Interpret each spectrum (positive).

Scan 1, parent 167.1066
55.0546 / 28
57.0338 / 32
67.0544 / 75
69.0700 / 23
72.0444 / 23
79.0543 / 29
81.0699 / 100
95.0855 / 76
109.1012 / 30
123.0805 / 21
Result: Peaks explained: 109.1012 C8H13+, 95.0855 C7H11+, 81.0699 C6H9+, 79.0543 C6H7+, 67.0544 C5H7+, 57.0338 C3H5O+. Ion formula C10H15O2+; adduct and structure open. Retention 0.1 min.

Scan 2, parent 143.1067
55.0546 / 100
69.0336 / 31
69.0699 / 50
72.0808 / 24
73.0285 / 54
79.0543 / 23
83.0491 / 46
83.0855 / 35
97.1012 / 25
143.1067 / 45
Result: Assigned ions: 83.0855 C6H11+, 83.0491 C5H7O+, 73.0285 C3H5O2+, 69.0699 C5H9+, 69.0336 C4H5O+, 55.0546 C4H7+. Ion formula C8H15O2+; adduct and structure open. Likely class: Lactones. Retention 0.1 min.

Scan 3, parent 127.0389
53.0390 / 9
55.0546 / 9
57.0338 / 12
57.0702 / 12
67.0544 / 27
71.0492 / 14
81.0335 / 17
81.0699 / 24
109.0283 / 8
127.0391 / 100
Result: Fragment formulas: 81.0335 C5H5O+, 71.0492 C4H7O+, 57.0338 C3H5O+, 53.0390 C4H5+. Ion formula C6H7O3+; adduct and structure open. Retention 0.2 min.

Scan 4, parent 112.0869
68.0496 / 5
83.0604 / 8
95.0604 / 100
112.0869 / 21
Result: Main product ions: 95.0604 C5H7N2+, 83.0604 C4H7N2+, 68.0496 C4H6N+. [M+H]+ of C5H9N3: Histamine, NCCc1c[nH]cn1. Retention 0.2 min.
Structure candidates for C5H9N3 [M+H]+, most likely first: Histamine, NCCc1c[nH]cn1: 0.97; other: 0.03

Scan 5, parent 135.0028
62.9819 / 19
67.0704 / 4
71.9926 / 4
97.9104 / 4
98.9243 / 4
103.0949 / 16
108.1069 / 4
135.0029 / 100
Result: Not annotated. Retention 0.3 min.

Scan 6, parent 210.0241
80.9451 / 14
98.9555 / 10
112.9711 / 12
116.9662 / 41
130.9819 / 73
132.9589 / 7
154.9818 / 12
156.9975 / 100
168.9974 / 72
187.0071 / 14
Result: Fragments: 168.9974 C4H4ClF2N2O+, 156.9975 C3H4ClF2N2O+, 154.9818 C3H2ClF2N2O+. Formula only (level 4): ion C6H7ClF2N3O+; adduct uncertain. Retention 0.7 min.

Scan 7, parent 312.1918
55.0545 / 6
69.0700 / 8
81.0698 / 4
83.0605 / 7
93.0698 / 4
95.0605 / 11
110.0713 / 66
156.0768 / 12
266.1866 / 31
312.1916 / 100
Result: Peaks explained: 266.1866 C14H24N3O2+, 156.0768 C6H10N3O2+, 110.0713 C5H8N3+, 95.0605 C5H7N2+, 83.0605 C4H7N2+, 55.0545 C4H7+. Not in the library, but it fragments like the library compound (CCCCCCCCC(=O)NC(Cc1c[nH]cn1)C(=O)O) offset by +15.9949 = +O. So [M+H]+ of C15H25N3O4. Treat the relationship as a lead only. Retention 1.0 min.

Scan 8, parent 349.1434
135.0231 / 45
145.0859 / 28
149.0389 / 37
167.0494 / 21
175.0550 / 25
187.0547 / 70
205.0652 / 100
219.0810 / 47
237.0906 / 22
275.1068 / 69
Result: The ion is best explained as C22H21O4+. Retention 1.7 min.

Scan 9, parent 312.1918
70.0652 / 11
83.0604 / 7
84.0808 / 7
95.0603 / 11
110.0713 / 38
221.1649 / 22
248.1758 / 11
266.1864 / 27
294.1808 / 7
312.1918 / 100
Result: Main product ions: 266.1864 C14H24N3O2+, 221.1649 C13H21N2O+, 110.0713 C5H8N3+, 95.0603 C5H7N2+. C15H26N3O4+; most likely C15H25N3O4 as [M+H]+. No structure assigned. Likely class: Carboxylic acids and derivatives. Retention 2.1 min.
Structure candidates for C15H25N3O4 [M+H]+, most likely first: CCCCCC1OC(O)CC1n1cnc(CC(N)C(=O)O)c1: 0.29; O=C(CCCCCCCCO)NC(Cc1cnc[nH]1)C(=O)O (in silico): 0.04; other: 0.67

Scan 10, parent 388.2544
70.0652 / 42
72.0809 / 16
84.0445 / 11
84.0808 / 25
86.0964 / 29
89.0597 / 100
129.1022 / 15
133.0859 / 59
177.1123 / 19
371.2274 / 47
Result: Fragment formulas: 371.2274 C16H35O9+, 177.1123 C8H17O4+, 133.0859 C6H13O3+, 89.0597 C4H9O2+. Ion formula C16H38NO9+; adduct and structure open. Likely class: Organooxygen compounds. Retention 2.2 min.

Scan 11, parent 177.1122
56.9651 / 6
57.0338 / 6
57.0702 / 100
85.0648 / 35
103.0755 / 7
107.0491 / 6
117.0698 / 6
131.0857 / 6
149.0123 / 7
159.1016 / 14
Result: Assigned ions: 159.1016 C8H15O3+, 103.0755 C5H11O2+, 85.0648 C5H9O+, 57.0702 C4H9+. Ion formula C8H17O4+; adduct and structure open. Possibly formed in the source. Possibly an in-source product of scan 10. Retention 2.3 min.

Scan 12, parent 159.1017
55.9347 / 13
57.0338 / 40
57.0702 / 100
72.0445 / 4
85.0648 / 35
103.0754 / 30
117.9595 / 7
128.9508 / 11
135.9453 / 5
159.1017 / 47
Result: Fragment formulas: 57.0702 C4H9+, 57.0338 C3H5O+. Ion formula C8H15O3+; adduct and structure open. Retention 2.3 min.
Structure candidates, most likely first: 3-oxopropyl 3-methylbutanoate, CC(C)CC(=O)OCCC=O as [M+H]+: 0.18; 3-(3-methylbutyryl)-glycerol, CC(C)CC(=O)OCC(O)CO as [M+H-H2O]+: 0.07; pentanoic acid 2,3-dihydroxy-propyl ester, CCCCC(=O)OCC(O)CO as [M+H-H2O]+: 0.05; other: 0.70

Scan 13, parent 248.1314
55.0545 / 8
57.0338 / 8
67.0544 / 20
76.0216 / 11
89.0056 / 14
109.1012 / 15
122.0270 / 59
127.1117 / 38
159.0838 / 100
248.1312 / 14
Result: Fragments: 159.0838 C8H15OS+, 127.1117 C8H15O+, 122.0270 C3H8NO2S+. C11H22NO3S+; most likely C11H21NO3S as [M+H]+. No structure assigned. Likely class: Carboxylic acids and derivatives. Retention 2.4 min.
Structure candidates for C11H21NO3S [M+H]+, most likely first: CCCCCC(=O)CCSCC(N)C(=O)O (in silico): 0.16; other: 0.84

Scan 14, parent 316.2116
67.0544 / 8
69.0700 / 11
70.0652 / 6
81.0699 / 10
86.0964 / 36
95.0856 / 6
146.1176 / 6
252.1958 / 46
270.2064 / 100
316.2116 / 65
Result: Fragments: 270.2064 C15H28NO3+, 252.1958 C15H26NO2+, 86.0964 C5H12N+, 81.0699 C6H9+, 69.0700 C5H9+, 67.0544 C5H7+. C16H30NO5+; most likely C16H29NO5 as [M+H]+. No structure assigned. Retention 2.4 min.

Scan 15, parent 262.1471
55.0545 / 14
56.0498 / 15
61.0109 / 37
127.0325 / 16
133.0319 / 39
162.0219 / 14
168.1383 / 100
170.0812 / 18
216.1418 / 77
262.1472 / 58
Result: Main product ions: 216.1418 C11H22NOS+, 170.0812 C8H12NO3+, 168.1383 C10H18NO+, 133.0319 C5H9O2S+, 61.0109 C2H5S+, 56.0498 C3H6N+. C12H24NO3S+; most likely C12H23NO3S as [M+H]+. No structure assigned. Likely class: Carboxylic acids and derivatives. Retention 2.4 min.

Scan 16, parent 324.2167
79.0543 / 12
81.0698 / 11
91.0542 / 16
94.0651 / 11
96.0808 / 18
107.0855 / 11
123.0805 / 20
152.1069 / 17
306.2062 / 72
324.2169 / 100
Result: Main product ions: 306.2062 C18H28NO3+, 123.0805 C8H11O+. Ion formula C18H30NO4+; adduct and structure open. Retention 2.4 min.

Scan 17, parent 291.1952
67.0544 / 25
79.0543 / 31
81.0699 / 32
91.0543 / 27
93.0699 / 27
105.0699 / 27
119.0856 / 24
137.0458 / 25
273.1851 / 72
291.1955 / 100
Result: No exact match. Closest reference: Prostaglandin A1, CCCCCC(O)C=CC1C=CC(=O)C1CCCCCCC(=O)O ([M+H-H2O]+ 319.2268), shifted by -28.0313 (-C2H4). Ion formula C18H27O3+. Treat the relationship as a lead only. Retention 2.5 min.

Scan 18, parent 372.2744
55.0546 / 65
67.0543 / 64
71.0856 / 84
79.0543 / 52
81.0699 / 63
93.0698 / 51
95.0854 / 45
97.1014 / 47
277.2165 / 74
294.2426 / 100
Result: Main product ions: 294.2426 C18H32NO2+, 71.0856 C5H11+. C20H38NO5+; most likely C20H37NO5 as [M+H]+. No structure assigned. Retention 2.5 min.

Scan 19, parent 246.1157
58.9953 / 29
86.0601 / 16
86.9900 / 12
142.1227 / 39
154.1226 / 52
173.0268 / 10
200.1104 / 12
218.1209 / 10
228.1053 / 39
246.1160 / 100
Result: Fragments: 228.1053 C11H18NO2S+, 154.1226 C9H16NO+, 142.1227 C8H16NO+, 58.9953 C2H3S+. Ion formula C11H20NO3S+; adduct and structure open. Likely class: Carboxylic acids and derivatives. Retention 2.5 min.

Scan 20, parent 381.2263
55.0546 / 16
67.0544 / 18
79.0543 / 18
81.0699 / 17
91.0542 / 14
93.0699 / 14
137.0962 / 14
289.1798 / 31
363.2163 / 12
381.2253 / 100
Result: Best ion formula, uncertain: C21H33O6+. Retention 2.6 min.

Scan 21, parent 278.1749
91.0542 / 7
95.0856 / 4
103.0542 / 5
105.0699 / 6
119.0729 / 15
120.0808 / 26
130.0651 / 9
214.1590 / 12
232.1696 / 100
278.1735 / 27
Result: Assigned ions: 232.1696 C15H22NO+, 214.1590 C15H20N+, 120.0808 C8H10N+. C16H24NO3+; most likely C16H23NO3 as [M+H]+. No structure assigned. Retention 2.6 min.
Structure candidates for C16H23NO3 [M+H]+, most likely first: CCCCCC(=O)CNC(Cc1ccccc1)C(=O)O (in silico): 0.18; other: 0.82

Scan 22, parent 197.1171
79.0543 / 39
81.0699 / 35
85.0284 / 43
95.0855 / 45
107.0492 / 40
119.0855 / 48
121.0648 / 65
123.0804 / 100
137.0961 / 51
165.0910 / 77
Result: Assigned ions: 165.0910 C10H13O2+, 137.0961 C9H13O+, 123.0804 C8H11O+, 121.0648 C8H9O+, 119.0855 C9H11+, 95.0855 C7H11+. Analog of Methyl jasmonate (CCC=CCC1C(=O)CCC1CC(=O)OC); mass difference -28.0313, -C2H4. Likely C11H16O3, observed as [M+H]+. The scaffold is a hypothesis. Retention 2.6 min.

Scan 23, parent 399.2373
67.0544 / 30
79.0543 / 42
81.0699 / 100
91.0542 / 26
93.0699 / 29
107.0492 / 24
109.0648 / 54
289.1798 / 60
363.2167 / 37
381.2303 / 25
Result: Fragment formulas: 289.1798 C18H25O3+, 109.0648 C7H9O+, 81.0699 C6H9+. Ion formula C21H35O7+; adduct and structure open. Retention 2.7 min.

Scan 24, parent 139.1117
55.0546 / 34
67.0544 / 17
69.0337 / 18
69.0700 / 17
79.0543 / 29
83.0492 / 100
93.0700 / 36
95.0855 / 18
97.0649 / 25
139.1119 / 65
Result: Main product ions: 97.0649 C6H9O+, 95.0855 C7H11+, 93.0700 C7H9+, 83.0492 C5H7O+, 79.0543 C6H7+, 55.0546 C4H7+. Level 3: related to the [M+H]+ ion of Perillaldehyde, C=C(C)C1CC=C(C=O)CC1, with -C (-12.0000 Da). So [M+H]+ of C9H14O. The formula is firmer than the structure. Retention 2.7 min.

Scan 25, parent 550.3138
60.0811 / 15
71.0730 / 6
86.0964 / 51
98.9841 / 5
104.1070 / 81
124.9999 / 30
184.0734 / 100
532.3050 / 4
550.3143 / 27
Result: Fragment formulas: 184.0734 C5H15NO4P+, 104.1070 C5H14NO+. Ion formula C26H49NO9P+; adduct and structure open. Likely class: Glycerophospholipids. Retention 2.7 min.

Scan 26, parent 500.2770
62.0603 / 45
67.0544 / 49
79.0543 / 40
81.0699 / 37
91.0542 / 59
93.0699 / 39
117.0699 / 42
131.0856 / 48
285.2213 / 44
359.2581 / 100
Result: Assigned ions: 359.2581 C23H35O3+, 91.0542 C7H7+. Level 3: LPE 20:5 | C25H42NO7P | [M+H]+. Retention 2.7 min.

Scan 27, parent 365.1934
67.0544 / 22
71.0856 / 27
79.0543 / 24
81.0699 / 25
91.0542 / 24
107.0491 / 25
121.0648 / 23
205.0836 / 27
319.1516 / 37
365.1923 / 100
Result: Fragments: 319.1516 C16H24NaO5+, 71.0856 C5H11+. C18H30NaO6+; most likely C18H30O6 as [M+Na]+. No structure assigned. Retention 2.7 min.

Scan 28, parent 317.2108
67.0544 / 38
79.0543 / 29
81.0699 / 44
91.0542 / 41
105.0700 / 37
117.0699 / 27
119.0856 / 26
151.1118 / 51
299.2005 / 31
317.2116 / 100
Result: Fragments: 151.1118 C10H15O+, 91.0542 C7H7+, 81.0699 C6H9+, 67.0544 C5H7+. Ion formula C20H29O3+; adduct and structure open. Retention 2.8 min.

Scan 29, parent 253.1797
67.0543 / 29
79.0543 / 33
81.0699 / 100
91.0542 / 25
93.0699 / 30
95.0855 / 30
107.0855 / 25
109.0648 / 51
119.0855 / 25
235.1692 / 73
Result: Ion formula C15H25O3+; adduct and structure open. Retention 2.8 min.

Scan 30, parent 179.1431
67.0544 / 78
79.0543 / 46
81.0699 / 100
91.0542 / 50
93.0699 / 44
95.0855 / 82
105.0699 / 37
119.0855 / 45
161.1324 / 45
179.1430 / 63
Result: Assigned ions: 95.0855 C7H11+, 81.0699 C6H9+. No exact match. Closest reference: FA 18:2 ([M+H-H2O]+ 263.2369), shifted by -84.0939 (-C6H12). Ion formula C12H19O+. Retention 2.8 min.

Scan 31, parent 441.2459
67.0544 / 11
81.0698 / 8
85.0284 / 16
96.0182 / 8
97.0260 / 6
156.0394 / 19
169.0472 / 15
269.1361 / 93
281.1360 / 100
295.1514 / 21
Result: Fragment formulas: 295.1514 C14H24NaO5+, 281.1360 C13H22NaO5+, 269.1361 C12H22NaO5+, 85.0284 C4H5O2+. C21H38NaO8+; most likely C21H38O8 as [M+Na]+. No structure assigned. Retention 2.8 min.

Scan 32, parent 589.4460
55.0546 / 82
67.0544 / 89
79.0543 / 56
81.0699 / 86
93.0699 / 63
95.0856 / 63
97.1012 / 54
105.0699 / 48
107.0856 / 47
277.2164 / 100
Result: Assigned ions: 277.2164 C18H29O2+, 81.0699 C6H9+, 67.0544 C5H7+, 55.0546 C4H7+. Ion formula C36H61O6+; adduct and structure open. Retention 2.8 min.

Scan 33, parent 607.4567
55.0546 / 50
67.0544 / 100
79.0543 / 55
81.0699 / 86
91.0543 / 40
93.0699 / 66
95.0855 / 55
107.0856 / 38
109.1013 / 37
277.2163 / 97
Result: Ion formula C36H63O7+; adduct and structure open. This ion alone may not settle the call. Retention 2.8 min.

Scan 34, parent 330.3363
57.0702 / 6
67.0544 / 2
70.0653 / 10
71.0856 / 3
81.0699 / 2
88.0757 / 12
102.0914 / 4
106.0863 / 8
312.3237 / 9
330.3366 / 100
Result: Peaks explained: 81.0699 C6H9+, 71.0856 C5H11+, 67.0544 C5H7+, 57.0702 C4H9+. Ion formula C20H44NO2+; adduct and structure open. Retention 2.9 min.

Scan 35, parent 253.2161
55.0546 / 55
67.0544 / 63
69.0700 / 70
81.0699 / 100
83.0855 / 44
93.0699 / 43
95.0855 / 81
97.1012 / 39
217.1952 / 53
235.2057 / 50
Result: Assigned ions: 95.0855 C7H11+, 81.0699 C6H9+, 69.0700 C5H9+, 67.0544 C5H7+. Ion formula C16H29O2+; adduct and structure open. Likely class: Fatty Acyls. Retention 2.9 min.

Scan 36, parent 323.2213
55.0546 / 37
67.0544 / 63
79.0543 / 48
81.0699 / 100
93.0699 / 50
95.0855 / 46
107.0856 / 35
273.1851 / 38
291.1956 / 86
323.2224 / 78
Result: Fragment formulas: 81.0699 C6H9+, 67.0544 C5H7+. Level 3: related to FA 18:3;O, with +CO (+27.9949 Da). Formula C19H30O4, [M+H]+. Treat the relationship as a lead only. Retention 2.9 min.

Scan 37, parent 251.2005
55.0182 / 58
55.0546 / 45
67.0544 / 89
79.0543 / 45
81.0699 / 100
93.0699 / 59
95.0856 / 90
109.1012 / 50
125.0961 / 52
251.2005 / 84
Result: Peaks explained: 95.0856 C7H11+, 81.0699 C6H9+, 67.0544 C5H7+. Ion formula C16H27O2+; adduct and structure open. Retention 2.9 min.

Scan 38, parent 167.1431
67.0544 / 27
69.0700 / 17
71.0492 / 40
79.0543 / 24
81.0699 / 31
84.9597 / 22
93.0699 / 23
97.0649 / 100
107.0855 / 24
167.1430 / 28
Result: Assigned ions: 97.0649 C6H9O+, 81.0699 C6H9+, 71.0492 C4H7O+. C11H19O+; most likely C11H18O as [M+H]+. No structure assigned. Retention 3.0 min.
Structure candidates for C11H18O [M+H]+, most likely first: undeca-1,3,5-trien-1-ol, CCCCCC=CC=CC=CO: 0.18; undec-1-yn-5-one, C#CCCC(=O)CCCCCC: 0.08; undeca-3,5-dien-2-one, CCCCCC=CC=CC(C)=O: 0.08; other: 0.66

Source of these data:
Sample origin: Mus musculus
MS platform: Q Exactive
Preparation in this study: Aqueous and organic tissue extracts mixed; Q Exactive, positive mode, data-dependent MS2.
Sample metadata: material: oesophagus tissue; method: Q Exactive, positive mode, ddMS2; extract: aqueous and organic extracts mixed
Dataset: Mice GIMap Oesophagus Positive
Accession: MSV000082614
